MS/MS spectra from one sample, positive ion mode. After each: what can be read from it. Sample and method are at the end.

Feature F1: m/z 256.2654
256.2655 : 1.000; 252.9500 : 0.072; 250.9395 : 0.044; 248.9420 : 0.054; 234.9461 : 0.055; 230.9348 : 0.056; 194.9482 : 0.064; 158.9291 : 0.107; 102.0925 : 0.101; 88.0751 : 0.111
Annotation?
No annotation. RT = 7.7 min

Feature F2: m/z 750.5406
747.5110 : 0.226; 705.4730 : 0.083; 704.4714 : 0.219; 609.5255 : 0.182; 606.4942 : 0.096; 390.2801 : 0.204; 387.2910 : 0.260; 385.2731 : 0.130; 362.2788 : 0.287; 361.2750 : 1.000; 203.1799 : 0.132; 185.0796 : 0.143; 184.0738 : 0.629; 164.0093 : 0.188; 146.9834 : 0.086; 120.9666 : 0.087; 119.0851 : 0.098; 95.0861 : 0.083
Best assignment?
Ion formula C43H77NO7P+; adduct and structure open. Class: Glycerophospholipids. RT = 8.5 min.
Fragment ions: 95.0861: C7H11+ | 184.0738: C5H15NO4P+ | 203.1799: C15H23+ | 361.2750: C23H37O3+ | 385.2731: C18H42O6P+ | 387.2910: C25H39O3+

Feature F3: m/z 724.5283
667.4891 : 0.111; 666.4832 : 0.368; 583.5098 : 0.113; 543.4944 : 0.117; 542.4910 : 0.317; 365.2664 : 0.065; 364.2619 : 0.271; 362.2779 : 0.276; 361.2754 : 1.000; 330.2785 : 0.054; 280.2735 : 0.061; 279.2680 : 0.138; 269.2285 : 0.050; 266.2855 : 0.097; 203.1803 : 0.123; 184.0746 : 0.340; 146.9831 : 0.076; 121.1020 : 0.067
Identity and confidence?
Ion formula C41H75NO7P+; adduct and structure open. Class: Glycerophospholipids. RT = 8.6 min.
Fragment ions: 121.1020: C9H13+ | 184.0746: C5H15NO4P+ | 203.1803: C15H23+ | 266.2855: C18H36N+ | 269.2285: C20H29+ | 361.2754: C23H37O3+ | 364.2619: C18H39NO4P+ | 583.5098: C39H67O3+

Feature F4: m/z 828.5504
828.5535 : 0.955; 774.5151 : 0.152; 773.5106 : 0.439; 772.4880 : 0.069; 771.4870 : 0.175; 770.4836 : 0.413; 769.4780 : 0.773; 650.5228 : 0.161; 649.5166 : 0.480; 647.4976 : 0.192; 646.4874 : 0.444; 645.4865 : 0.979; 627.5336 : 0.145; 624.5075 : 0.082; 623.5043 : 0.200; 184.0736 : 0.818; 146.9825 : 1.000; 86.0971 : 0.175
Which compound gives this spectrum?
Ion formula C46H80NNaO8P+; adduct and structure open. Class: Glycerophospholipids. RT = 9.0 min.
Fragment ions: 86.0971: C5H12N+ | 146.9825: C2H5NaO4P+ | 627.5336: C39H72NaO4+ | 773.5106: C43H75NaO8P+ loss of C3H5N | 828.5535: C46H80NNaO8P+ (precursor)

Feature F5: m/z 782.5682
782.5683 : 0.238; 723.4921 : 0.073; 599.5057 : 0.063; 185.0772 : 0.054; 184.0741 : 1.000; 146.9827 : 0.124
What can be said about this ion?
Ion formula C42H82NNaO8P+; adduct and structure open. Class: Glycerophospholipids. RT = 9.0 min.
Fragment ions: 146.9827: C2H5NaO4P+ | 782.5683: C42H82NNaO8P+ (precursor)

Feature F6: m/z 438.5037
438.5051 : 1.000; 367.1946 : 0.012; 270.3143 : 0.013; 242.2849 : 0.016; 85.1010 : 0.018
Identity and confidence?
Ion formula C30H64N+; adduct and structure open. Class: Organonitrogen compounds. RT = 9.0 min.
Fragment ions: 85.1010: C6H13+ | 242.2849: C16H36N+ | 438.5051: C30H64N+ (precursor)

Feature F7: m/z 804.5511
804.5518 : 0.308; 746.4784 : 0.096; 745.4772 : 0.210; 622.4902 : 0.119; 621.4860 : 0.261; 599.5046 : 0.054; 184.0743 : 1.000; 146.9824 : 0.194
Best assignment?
Lipid PC 38:7 (C46H78NO8P, [M+H]+); chains and positions are not fixed. RT = 9.0 min.
Fragment ions: 184.0743: C5H15NO4P+ | 599.5046: C39H67O4+ | 621.4860: C34H70O7P+ | 804.5518: C46H79NO8P+ (precursor)

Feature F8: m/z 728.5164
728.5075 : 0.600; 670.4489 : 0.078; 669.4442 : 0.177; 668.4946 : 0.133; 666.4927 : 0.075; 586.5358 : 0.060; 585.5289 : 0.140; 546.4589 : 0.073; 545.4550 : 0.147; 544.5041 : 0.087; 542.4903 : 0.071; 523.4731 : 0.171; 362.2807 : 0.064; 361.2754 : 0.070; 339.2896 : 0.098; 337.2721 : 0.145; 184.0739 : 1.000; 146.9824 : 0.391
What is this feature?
No confident match or formula. RT = 9.1 min

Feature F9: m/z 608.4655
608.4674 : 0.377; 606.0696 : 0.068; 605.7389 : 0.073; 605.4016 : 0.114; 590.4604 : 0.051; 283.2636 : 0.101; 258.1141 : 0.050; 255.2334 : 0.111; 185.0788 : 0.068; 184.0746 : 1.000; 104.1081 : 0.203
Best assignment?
LPC 24:0, C32H66NO7P, [M+H]+; lysophosphatidylcholine by its class-specific fragments. RT = 9.3 min.
Fragment ions: 104.1081: C5H14NO+ | 184.0746: C5H15NO4P+ | 255.2334: C16H31O2+ | 283.2636: C18H35O2+ | 608.4674: C32H67NO7P+ (precursor)

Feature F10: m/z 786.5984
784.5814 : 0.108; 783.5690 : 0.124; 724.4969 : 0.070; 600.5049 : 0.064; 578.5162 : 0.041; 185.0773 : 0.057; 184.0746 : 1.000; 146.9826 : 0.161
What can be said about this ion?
Ion formula C44H85NO8P+; adduct and structure open. Class: Glycerophospholipids. RT = 9.9 min.
Fragment ions: 184.0746: C5H15NO4P+ | 578.5162: C36H68NO4+

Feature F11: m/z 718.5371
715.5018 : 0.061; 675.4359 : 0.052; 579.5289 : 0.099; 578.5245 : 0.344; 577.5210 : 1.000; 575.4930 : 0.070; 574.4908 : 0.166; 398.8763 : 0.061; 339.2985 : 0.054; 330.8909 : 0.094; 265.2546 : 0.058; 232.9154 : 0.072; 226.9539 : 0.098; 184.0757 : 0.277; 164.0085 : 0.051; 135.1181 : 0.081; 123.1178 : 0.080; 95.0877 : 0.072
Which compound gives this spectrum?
Ion formula C39H77NO8P+; adduct and structure open. Class: Glycerophospholipids. RT = 10.0 min.
Fragment ions: 123.1178: C9H15+ | 135.1181: C10H15+ | 184.0757: C12H10NO+ | 265.2546: C18H33O+ | 577.5210: C37H69O4+

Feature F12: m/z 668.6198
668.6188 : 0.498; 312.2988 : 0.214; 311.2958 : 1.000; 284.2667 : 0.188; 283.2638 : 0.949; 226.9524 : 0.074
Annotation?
Tentative composition C41H82NO5+. RT = 12.1 min.
Fragment ions: 283.2638: C18H35O2+ | 311.2958: C20H39O2+ | 668.6188: C41H82NO5+ (precursor)

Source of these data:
Source: Mus musculus
Acquired on: impact
Preparation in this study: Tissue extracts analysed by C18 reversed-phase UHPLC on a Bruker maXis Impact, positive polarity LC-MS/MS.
Method: C18 RP-UHPLC positive maXis Impact
Material: vagina
Treatment: GBS colonization
